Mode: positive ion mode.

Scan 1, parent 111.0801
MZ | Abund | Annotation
79.018 | 4 | 
81.070 | 1 | C6H9+
83.049 | 2 | C5H7O+
83.060 | 1 | 
83.085 | 6 | C6H11+
87.004 | 1 | 
88.004 | 4 | 
88.023 | 2 | 
91.054 | 10 | 
93.070 | 24 | C7H9+
94.029 | 3 | 
95.049 | 2 | C6H7O+
97.009 | 2 | 
111.080 | 100 | C7H11O+ precursor
Annotation?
Likely formula C7H10O ([M+H]+, ion C7H11O+). Retention 2.8 min.
Ranked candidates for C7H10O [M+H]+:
3-methyl-2-cyclohexen-1-one, CC1=CC(=O)CCC1, p=0.15
Norcamphor, O=C1CC2CCC1C2, p=0.07
1-(cyclopenten-1-yl)ethanone, CC(=O)C1=CCCC1, p=0.03
other, p=0.75

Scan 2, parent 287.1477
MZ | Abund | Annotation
81.070 | 5 | C6H9+
89.060 | 100 | C4H9O2+
109.065 | 6 | C7H9O+
113.059 | 21 | C6H9O2+
127.075 | 10 | C7H11O2+
133.086 | 92 | C6H13O3+
137.060 | 4 | C8H9O2+
153.091 | 9 | C9H13O2+
181.085 | 7 | C10H13O3+
199.096 | 11 | C10H15O4+
287.149 | 78 | C14H23O6+ precursor
What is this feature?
Formula only (level 4): ion C14H23O6+; adduct uncertain. Retention 3.2 min.

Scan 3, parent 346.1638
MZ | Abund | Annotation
81.070 | 4 | 
95.085 | 6 | C7H11+
105.033 | 5 | C7H5O+
107.085 | 3 | 
109.101 | 5 | C8H13+
113.059 | 27 | C6H9O2+
114.063 | 6 | 
115.064 | 4 | 
149.059 | 100 | C9H9O2+
163.075 | 5 | C10H11O2+
213.112 | 3 | 
277.214 | 3 | 
297.170 | 4 | 
313.203 | 44 | 
Identity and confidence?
Likely formula C19H20O5 ([M+NH4]+, ion C19H24NO5+). Retention 4.7 min.

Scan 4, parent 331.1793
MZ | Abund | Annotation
183.091 | 19 | C12H11N2+
196.075 | 14 | C13H10NO+
238.122 | 90 | C16H16NO+
239.130 | 100 | C16H17NO+•
287.117 | 8 | C19H15N2O+
288.125 | 9 | 
303.148 | 5 | C20H19N2O+
316.156 | 5 | 
331.178 | 57 | C22H23N2O+ precursor
What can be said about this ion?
The ion is C22H23N2O+. Retention 5.8 min.

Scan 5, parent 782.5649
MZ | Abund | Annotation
81.070 | 6 | C6H9+
83.086 | 5 | C6H11+
86.096 | 47 | C5H12N+
95.085 | 8 | C7H11+
109.101 | 4 | 
124.999 | 5 | 
146.981 | 100 | C2H5NaO4P+
184.073 | 99 | 
577.517 | 15 | 
599.499 | 55 | 
723.491 | 36 | C39H73NaO8P+
782.566 | 39 | C42H82NNaO8P+ precursor
What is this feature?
The ion is C42H82NNaO8P+. Class: Glycerophospholipids. Retention 6.8 min.

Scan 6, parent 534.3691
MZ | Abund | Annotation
81.070 | 7 | C6H9+
120.844 | 6 | 
123.080 | 6 | C8H11O+
216.173 | 5 | 
265.061 | 19 | C13H14O4P+
321.125 | 46 | C17H22O4P+
377.188 | 100 | C21H30O4P+
433.249 | 53 | C25H38O4P+
489.310 | 53 | C29H46O4P+
Best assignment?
Ion C31H53NO4P+; neutral C31H52NO4P, RDBE 7; structure open. Retention 7.4 min.

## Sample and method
Sample origin: Homo sapiens
Mass spectrometer: Q Exactive
Preparation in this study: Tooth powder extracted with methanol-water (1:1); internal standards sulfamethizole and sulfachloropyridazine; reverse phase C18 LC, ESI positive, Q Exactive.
Extract: methanol-water (1:1)
Clinical group: no disease reported
Material: tooth powder
Method: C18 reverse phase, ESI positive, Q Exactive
Dataset: phase2 1000 teeth
